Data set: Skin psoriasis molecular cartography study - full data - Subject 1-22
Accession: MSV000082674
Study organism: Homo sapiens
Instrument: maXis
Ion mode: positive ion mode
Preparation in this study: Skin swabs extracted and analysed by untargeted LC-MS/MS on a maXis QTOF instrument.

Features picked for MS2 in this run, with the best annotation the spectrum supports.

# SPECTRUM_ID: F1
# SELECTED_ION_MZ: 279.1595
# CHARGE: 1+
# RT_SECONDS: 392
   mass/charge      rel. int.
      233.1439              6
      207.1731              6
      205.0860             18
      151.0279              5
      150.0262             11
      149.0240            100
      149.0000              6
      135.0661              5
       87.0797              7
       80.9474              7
C16H23O4+; most likely C16H22O4 as [M+H]+. No structure assigned. Confidence 0.97.
Peak assignments: 87.0797 C5H11O+; 135.0661 C5H11O4+; 149.0240 C8H5O3+; 205.0860 C12H13O3+ (loss of C4H10O); 207.1731 C14H23O+ (loss of C2O3)
Structure candidates for C16H22O4 [M+H]+, most likely first: Dibutyl phthalate, CCCCOC(=O)c1ccccc1C(=O)OCCCC (24%); Diisobutyl phthalate, CC(C)COC(=O)c1ccccc1C(=O)OCC(C)C (5%); Octyl hydrogen phthalate, CCCCCCCCOC(=O)c1ccccc1C(=O)O (3%); Butyl isobutyl phthalate, CCCCOC(=O)c1ccccc1C(=O)OCC(C)C (3%); other (65%)

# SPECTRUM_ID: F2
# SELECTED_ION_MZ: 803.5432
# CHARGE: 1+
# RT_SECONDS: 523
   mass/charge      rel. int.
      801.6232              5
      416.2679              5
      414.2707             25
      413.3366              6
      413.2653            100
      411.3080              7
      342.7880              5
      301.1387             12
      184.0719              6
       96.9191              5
Composition C48H76NaO8+; not identified further. Confidence 0.99.
Peak assignments: 301.1387 C16H22NaO4+; 413.3366 C26H46NaO2+

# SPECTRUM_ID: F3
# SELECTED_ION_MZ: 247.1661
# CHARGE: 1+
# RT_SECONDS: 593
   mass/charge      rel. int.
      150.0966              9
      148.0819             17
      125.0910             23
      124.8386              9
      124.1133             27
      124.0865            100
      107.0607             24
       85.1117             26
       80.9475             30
Composition C12H19N6+; not identified further. Confidence 0.95.
Peak assignments: 107.0607 C6H7N2+; 124.0865 C6H10N3+
